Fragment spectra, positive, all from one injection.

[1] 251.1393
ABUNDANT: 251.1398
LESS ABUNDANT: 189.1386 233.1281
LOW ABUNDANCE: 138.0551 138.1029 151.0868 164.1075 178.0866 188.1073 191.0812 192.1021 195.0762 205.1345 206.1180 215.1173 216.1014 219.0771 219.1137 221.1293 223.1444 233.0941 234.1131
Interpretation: Ion formula C13H19N2O3+; adduct and structure open. (p = 0.99). Observed at 132 s.

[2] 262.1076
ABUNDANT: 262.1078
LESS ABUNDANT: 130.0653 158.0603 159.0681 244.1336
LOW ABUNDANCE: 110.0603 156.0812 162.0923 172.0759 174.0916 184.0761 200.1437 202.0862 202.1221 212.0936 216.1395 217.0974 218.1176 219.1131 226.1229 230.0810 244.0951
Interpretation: Ion formula probably C14H16NO4+. (p = 0.73). Observed at 137 s.

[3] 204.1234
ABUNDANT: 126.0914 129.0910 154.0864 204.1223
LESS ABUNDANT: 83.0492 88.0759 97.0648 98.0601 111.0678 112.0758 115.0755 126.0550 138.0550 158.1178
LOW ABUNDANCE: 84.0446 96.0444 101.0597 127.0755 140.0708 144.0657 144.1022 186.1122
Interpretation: Ion formula C9H18NO4+; adduct and structure open. (p = 1.00). Observed at 137 s.

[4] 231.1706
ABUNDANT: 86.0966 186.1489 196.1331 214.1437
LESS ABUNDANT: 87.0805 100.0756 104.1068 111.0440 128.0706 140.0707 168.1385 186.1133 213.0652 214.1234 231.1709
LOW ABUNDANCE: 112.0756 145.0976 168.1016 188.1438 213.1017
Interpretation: Ion formula C11H23N2O3+; adduct and structure open. Likely class: Fatty Acyls. (p = 1.00). Observed at 138 s.

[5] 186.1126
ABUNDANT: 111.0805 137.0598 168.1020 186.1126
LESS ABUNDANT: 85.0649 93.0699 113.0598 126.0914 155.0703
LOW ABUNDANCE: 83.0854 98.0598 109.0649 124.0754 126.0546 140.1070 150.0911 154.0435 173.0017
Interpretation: Ion formula C9H16NO3+; adduct and structure open. (p = 1.00). Observed at 139 s.

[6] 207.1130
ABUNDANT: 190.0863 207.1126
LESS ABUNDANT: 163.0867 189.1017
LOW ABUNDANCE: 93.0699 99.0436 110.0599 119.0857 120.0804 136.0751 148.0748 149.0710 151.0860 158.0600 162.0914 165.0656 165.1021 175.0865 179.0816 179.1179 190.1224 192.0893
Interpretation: Ion formula C11H15N2O2+; adduct and structure open. (p = 0.99). Observed at 141 s.

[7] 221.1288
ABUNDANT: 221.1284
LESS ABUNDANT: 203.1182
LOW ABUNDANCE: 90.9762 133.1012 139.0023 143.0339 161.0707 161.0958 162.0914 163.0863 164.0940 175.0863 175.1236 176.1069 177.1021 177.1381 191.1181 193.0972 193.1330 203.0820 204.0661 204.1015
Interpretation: Ion formula C12H17N2O2+; adduct and structure open. (p = 0.99). Observed at 142 s.

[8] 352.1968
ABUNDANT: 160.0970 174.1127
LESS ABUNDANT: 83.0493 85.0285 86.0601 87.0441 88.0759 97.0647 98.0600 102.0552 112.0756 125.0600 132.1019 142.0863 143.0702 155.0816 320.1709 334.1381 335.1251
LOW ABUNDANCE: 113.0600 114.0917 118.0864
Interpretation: Likely formula C15H29NO8 ([M+H]+, ion C15H30NO8+). (p = 0.98). Observed at 143 s.

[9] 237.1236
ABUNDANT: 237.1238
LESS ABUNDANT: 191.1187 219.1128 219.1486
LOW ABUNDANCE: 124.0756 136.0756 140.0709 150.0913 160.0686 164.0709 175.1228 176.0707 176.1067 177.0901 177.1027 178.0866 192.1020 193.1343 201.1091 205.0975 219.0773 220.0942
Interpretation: Ion formula C12H17N2O3+; adduct and structure open. (p = 0.99). Observed at 143 s.

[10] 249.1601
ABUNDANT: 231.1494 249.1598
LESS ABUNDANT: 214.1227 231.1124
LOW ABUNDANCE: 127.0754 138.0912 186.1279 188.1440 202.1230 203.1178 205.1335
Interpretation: Ion formula C14H21N2O2+; adduct and structure open. (p = 1.00). Observed at 147 s.

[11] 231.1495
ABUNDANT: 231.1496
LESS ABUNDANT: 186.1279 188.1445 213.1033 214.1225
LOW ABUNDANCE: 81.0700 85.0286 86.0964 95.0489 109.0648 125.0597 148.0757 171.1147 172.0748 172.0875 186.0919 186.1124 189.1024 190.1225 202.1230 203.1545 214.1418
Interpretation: Ion formula C14H19N2O+; adduct and structure open. (p = 0.97). Observed at 147 s.

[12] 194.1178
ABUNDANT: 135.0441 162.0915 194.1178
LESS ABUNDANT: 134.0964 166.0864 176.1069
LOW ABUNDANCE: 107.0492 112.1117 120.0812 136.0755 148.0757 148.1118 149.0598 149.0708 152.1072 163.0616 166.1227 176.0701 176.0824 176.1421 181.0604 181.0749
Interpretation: Likely formula C11H15NO2 ([M+H]+, ion C11H16NO2+). (p = 0.75). Observed at 152 s.

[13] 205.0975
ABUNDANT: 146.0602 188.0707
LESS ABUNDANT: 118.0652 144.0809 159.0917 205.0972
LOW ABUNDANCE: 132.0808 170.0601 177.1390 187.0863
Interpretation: Putatively Tryptophan (C11H12N2O2, [M+H]+): NC(Cc1c[nH]c2ccccc12)C(=O)O Could also be O=C(O)CNCc1c[nH]c2ccccc12. Observed at 152 s.

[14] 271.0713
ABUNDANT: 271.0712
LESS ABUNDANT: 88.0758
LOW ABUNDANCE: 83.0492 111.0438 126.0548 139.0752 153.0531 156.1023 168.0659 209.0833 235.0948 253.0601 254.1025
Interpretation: Best formula C14H10N2O4 as [M+H]+; not identified further. Observed at 154 s.

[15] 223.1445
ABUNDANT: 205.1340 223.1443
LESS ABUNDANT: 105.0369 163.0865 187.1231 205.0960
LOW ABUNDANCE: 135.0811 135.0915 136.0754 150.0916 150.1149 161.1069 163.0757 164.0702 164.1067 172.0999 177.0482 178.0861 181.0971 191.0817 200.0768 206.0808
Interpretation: Ion formula C12H19N2O2+; adduct and structure open. (p = 1.00). Observed at 155 s.

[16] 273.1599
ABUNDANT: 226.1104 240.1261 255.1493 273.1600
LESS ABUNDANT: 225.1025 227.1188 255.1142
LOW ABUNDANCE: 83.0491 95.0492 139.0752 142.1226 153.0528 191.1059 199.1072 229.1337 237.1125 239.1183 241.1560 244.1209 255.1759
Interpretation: Ion formula C16H21N2O2+; adduct and structure open. (p = 1.00). Observed at 158 s.

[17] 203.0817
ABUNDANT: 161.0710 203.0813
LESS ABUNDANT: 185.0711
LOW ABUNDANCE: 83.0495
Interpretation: Likely formula C11H10N2O2 ([M+H]+, ion C11H11N2O2+). (p = 0.97). Observed at 160 s.

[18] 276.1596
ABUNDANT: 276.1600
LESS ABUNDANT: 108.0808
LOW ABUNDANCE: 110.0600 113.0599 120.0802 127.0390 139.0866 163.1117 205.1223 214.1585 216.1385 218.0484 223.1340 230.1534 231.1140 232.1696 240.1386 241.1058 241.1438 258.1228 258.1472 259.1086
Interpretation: Ion formula C16H22NO3+; adduct and structure open. (p = 1.00). Observed at 162 s.
Chance of each structure for C16H21NO3 [M+H]+: Annotine, CC12CC34C5CCCN3CC=CC4(O)C1CC5OC2=O (0.12); O=C1CC2=C(CCCN3CCC4=CCC(O)CC423)CO1 (0.06); Annotinine, CC1CC23C4CCCN2CC2OC2C13C1CC4OC1=O (0.04); not listed (0.78)

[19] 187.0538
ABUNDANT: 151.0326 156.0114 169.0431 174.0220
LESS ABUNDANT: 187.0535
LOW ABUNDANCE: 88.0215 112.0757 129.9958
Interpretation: Likely formula C7H10N2O2S ([M+H]+, ion C7H11N2O2S+). (p = 0.99). Observed at 164 s.
Chance of each structure for C7H10N2O2S [M+H]+: 2-(1-hydroxyethyl)-N-methyl-1,3-thiazole-4-carboxamide, CNC(=O)c1csc(C(C)O)n1 (0.47); not listed (0.53)

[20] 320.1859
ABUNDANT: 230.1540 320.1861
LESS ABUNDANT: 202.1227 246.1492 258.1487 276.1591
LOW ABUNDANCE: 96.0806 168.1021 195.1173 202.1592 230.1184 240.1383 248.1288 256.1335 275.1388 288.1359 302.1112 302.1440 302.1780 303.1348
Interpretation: Ion formula C18H26NO4+; adduct and structure open. (p = 0.99). Observed at 166 s.

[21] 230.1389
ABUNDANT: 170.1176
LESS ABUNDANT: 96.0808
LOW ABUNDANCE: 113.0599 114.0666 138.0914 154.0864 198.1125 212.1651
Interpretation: Likely formula C11H19NO4 ([M+H]+, ion C11H20NO4+). (p = 0.82). Observed at 167 s.

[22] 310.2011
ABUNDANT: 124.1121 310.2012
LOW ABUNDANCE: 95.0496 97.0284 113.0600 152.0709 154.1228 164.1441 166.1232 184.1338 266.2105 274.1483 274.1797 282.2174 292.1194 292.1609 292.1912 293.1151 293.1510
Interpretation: Ion formula probably C17H28NO4+. (p = 0.79). Observed at 172 s.

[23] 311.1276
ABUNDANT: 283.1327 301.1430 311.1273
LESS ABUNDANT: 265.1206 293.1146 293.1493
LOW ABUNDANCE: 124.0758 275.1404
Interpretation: Ion formula C19H19O4+; adduct and structure open. (p = 0.98). Observed at 174 s.

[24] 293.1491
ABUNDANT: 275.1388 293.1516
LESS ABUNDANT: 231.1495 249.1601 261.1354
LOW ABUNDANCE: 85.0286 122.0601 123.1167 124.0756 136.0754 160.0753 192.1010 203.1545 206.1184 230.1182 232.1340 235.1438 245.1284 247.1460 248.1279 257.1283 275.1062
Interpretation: No confident match or formula. Observed at 176 s.

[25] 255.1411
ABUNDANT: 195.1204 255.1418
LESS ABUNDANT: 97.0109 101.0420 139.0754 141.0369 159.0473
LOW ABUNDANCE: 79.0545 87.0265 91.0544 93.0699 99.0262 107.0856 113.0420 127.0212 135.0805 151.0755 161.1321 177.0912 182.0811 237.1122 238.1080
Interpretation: Ion formula C14H23O2S+; adduct and structure open. (p = 0.99). Observed at 177 s.

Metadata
Source given for the study: environmental samples
MS platform: Q Exactive
Study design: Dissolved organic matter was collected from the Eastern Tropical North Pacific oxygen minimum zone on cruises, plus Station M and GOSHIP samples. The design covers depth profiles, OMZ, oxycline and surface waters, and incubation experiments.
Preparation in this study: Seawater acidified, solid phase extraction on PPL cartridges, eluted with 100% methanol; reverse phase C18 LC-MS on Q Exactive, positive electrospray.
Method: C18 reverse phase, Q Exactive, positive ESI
Extract: solid phase extraction (PPL), methanol
Material: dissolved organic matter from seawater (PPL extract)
Study: Lab ETNP 2017 and 2018
